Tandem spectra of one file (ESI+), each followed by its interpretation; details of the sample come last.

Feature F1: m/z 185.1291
41.0382 3; 43.0534 11 C3H7+; 44.0128 3; 44.0488 66 C2H6N+; 56.0486 17 C3H6N+; 57.0690 4 C4H9+; 69.0692 9 C5H9+; 72.0443 50 C3H6NO+; 83.0126 12 C4H3O2+; 83.0478 3; 84.0438 2; 84.0807 8 C5H10N+; 86.0963 100 C5H12N+ (C4H5NO2 lost); 93.0570 2; 98.0601 10 C5H8NO+ (C4H9NO lost); 98.9608 2; 99.9706 2; 109.9891 1; 112.1114 32 C7H14N+ (C2H3NO2 lost); 114.0913 25 C6H12NO+ (C3H5NO lost); 140.1066 19 C8H14NO+ (CH3NO lost); 167.0817 2
-> The ion is C9H17N2O2+. Estimated probability 1.00. It comes off at 149 s.

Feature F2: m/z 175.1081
41.0379 13 C3H5+; 43.0534 43 C3H7+; 44.0490 100 C2H6N+; 62.9796 7; 68.9982 7; 86.0957 10 C5H12N+ (C2H3NO3 lost); 102.0473 6; 132.0441 13
-> Likely formula C7H14N2O3 ([M+H]+, ion C7H15N2O3+). Estimated probability 0.97. It comes off at 150 s.
Candidates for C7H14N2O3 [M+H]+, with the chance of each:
- CC(C)CC(NC(N)=O)C(=O)O: 12%
- carbamoyl (2S)-2-amino-4-methylpentanoate, CC(C)CC(N)C(=O)OC(N)=O: 6%
- none of these: 82%

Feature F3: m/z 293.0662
43.0168 13 C2H3O+; 63.0225 7 C5H3+; 91.0535 9 C7H7+; 102.0449 7; 103.0528 30 C8H7+; 115.0546 8 C9H7+; 117.0322 5 C8H5O+; 127.0537 7 C10H7+; 131.0490 53 C9H7O+; 145.0635 8 C10H9O+; 158.0366 9; 159.0434 16 C10H7O2+; 161.0224 10 C9H5O3+; 186.0313 26 C11H6O3+•; 187.0385 7 C11H7O3+; 189.0187 6; 212.9822 6; 214.0255 13; 215.0339 100 C12H7O4+ (C2H6O3 lost); 217.0131 21; 229.0480 7 C13H9O4+ (CH2O2 + H2O lost); 257.0454 13
-> Likely formula C14H12O7 ([M+H]+, ion C14H13O7+). Estimated probability 0.95. It comes off at 151 s.
Candidates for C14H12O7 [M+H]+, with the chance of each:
- CC(=O)CC(O)c1coc2cc(O)cc(C(=O)O)c2c1=O: 23%
- 3,4,5-triacetylphthalic acid, CC(=O)c1cc(C(=O)O)c(C(=O)O)c(C(C)=O)c1C(C)=O: 3%
- none of these: 74%

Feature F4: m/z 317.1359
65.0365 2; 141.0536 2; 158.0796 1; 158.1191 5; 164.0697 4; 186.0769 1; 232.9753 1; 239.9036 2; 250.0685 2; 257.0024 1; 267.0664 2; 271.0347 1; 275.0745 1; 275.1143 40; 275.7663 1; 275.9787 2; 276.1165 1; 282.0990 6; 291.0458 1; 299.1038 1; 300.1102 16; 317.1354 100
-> Unassigned. It comes off at 152 s.

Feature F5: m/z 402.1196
43.0548 2; 45.0322 7 C2H5O+; 55.0174 10 C3H3O+; 69.0689 27 C5H9+; 73.0275 16 C3H5O2+; 121.0752 3; 211.0176 2; 214.0496 18 C12H8NO3+; 226.0485 3; 228.9572 1; 237.1255 2; 242.0456 22 C13H8NO4+; 268.0263 4; 269.0299 4; 270.0402 100 C14H8NO5+; 270.2541 1; 271.0460 2; 273.0126 2; 384.1088 9 C20H18NO7+ (H2O lost)
-> Level 4: C20H19NO8 | [M+H]+. It comes off at 153 s.

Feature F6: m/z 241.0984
70.0657 13 C4H8N+; 77.0385 8 C6H5+; 89.0383 5 C7H5+; 103.0530 6 C8H7+; 104.0481 5 C7H6N+; 105.0323 4 C7H5O+; 116.0486 11 C8H6N+; 118.0648 4; 128.0489 11 C9H6N+; 130.0650 32 C9H8N+; 140.0494 11 C10H6N+; 144.0446 9 C9H6NO+ (C5H7NO lost); 147.0552 4; 158.0594 51 C10H8NO+ (C4H5NO lost); 167.0601 19 C11H7N2+ (C3H6O2 lost); 172.0391 24 C10H6NO2+ (C4H7N lost); 183.0659 4; 184.0625 5; 185.0713 35 C11H9N2O+ (C3H4O lost); 186.0549 8 C11H8NO2+ (C3H5N lost); 195.0554 19 C12H7N2O+ (C2H6O lost); 213.0656 100 C12H9N2O2+ (C2H4 lost)
-> Likely formula C14H12N2O2 ([M+H]+, ion C14H13N2O2+). Estimated probability 0.97. It comes off at 166 s.

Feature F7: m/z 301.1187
96.0430 4; 120.9954 12; 123.0104 5; 130.0658 4; 140.0488 10 C10H6N+; 166.0650 11 C12H8N+; 167.0601 100 C11H7N2+; 168.0650 11; 169.0786 9; 193.0754 40 C13H9N2+; 195.0576 7; 195.0718 5; 195.0911 6 C13H11N2+; 206.0845 20 C14H10N2+•; 207.0883 12 C11H13NO3+•; 211.0861 49 C13H11N2O+ (C3H6O3 lost); 221.0723 4; 222.0794 14 C14H10N2O+•; 234.0808 4; 235.0871 4; 248.1215 4; 274.9864 5
-> Likely formula C16H16N2O4 ([M+H]+, ion C16H17N2O4+). Estimated probability 0.96. It comes off at 168 s.
Candidates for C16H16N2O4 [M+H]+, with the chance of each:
- 3,4,5-trihydroxy-1-(9H-pyrido[3,4-b]indol-1-yl)pentan-1-one, O=C(CC(O)C(O)CO)c1nccc2c1[nH]c1ccccc12: 51%
- none of these: 49%

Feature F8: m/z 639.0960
146.1175 1; 231.0282 1; 243.1006 1; 253.0110 1; 254.9892 6; 303.0152 1; 313.0318 100; 331.0437 11 C16H11O8+; 417.0080 2; 435.0178 7; 460.9980 3; 486.9770 12; 501.0255 3; 504.9908 3
-> Likely formula C14H12O8 ([2M+Na]+, ion C28H24NaO16+). Another ion of the same compound would help confirm this. Estimated probability 0.91. It comes off at 174 s.

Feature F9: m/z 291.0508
43.0169 42 C2H3O+; 55.0175 32 C3H3O+; 68.9972 32 C3HO2+; 91.0538 39 C7H7+; 95.0492 30 C6H7O+; 115.0524 18; 119.0488 26 C8H7O+; 121.0274 21 C7H5O2+; 123.0075 18; 145.0654 23 C10H9O+; 147.0434 48 C9H7O2+; 171.0448 25; 174.0314 100 C10H6O3+•; 175.0400 33; 199.0393 25 C12H7O3+ (C2H4O4 lost); 202.0264 41 C11H6O4+•; 203.0345 32 C11H7O4+ (C3H4O3 lost); 205.0136 49; 227.0345 22 C13H7O4+ (CH2O2 + H2O lost); 231.0283 59 C12H7O5+ (C2H4O2 lost); 233.0075 31; 273.0371 25 C14H9O6+ (H2O lost)
-> The ion is C14H11O7+. Estimated probability 1.00. It comes off at 175 s.

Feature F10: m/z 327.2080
44.0495 1 C2H6N+; 58.0646 14 C3H8N+; 70.0642 4 C4H8N+; 77.0379 1; 107.0485 22 C7H7O+; 111.0941 1; 133.0637 4 C9H9O+; 150.0924 1; 162.0930 1; 164.1073 11 C10H14NO+; 179.0663 1; 195.1493 1 C11H19N2O+; 218.1426 5; 219.1495 3 C13H19N2O+; 220.1551 2; 231.0303 2; 233.0074 1; 235.0753 1; 268.1357 1; 284.1646 2 C18H22NO2+ (C2H5N lost); 288.9693 1; 327.2071 100 precursor
-> The ion is C20H27N2O2+. Estimated probability 1.00. It comes off at 175 s.

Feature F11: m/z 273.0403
43.0170 7 C2H3O+; 72.0805 5; 81.0325 3; 105.0332 11 C7H5O+; 107.0489 6; 133.0282 4 C8H5O2+; 171.0425 5 C11H7O2+; 175.0388 19 C10H7O3+ (C4H2O3 lost); 199.0358 3; 199.1768 3; 201.0547 33 C12H9O3+ (C2O3 lost); 202.0256 10 C11H6O4+•; 203.0341 17 C11H7O4+ (C3H2O2 lost); 205.0130 3; 217.0510 7; 227.0328 21 C13H7O4+ (CH2O2 lost); 230.0185 3; 231.0280 58 C12H7O5+ (C2H2O lost); 233.0072 6; 244.9958 3; 255.0278 20; 273.0399 100 precursor
-> The ion is C14H9O6+. Estimated probability 1.00. It comes off at 176 s.

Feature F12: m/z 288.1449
60.0439 11 C2H6NO+; 69.0689 9 C5H9+; 73.0279 20 C3H5O2+; 85.0273 11 C4H5O2+; 86.0587 55 C4H8NO+; 86.0962 23 C5H12N+; 96.0449 30 C5H6NO+; 114.0536 20 C5H8NO2+; 122.0594 20 C7H8NO+; 123.0442 17 C7H7O2+; 124.1130 18; 128.1065 17 C7H14NO+; 141.9945 9; 142.0489 37 C6H8NO3+; 152.1063 66 C9H14NO+; 156.0789 14; 170.1168 100 C9H16NO2+; 196.1317 17 C11H18NO2+ (C2H4O4 lost); 198.1104 16 C10H16NO3+ (C3H6O3 lost); 216.1211 9 C10H18NO4+ (C3H4O2 lost); 224.1282 42 C12H18NO3+ (CH2O2 + H2O lost); 242.1369 16 C12H20NO4+ (CH2O2 lost)
-> Likely formula C13H21NO6 ([M+H]+, ion C13H22NO6+). Likely class: Carboxylic acids and derivatives. Estimated probability 0.93. It comes off at 179 s.

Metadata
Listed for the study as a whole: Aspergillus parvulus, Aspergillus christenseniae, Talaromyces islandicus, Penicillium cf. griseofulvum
Instrument: 6545 Q-TOF LC/MS
Study: Production of fungal quinones - problems and prospects MS data
Accession: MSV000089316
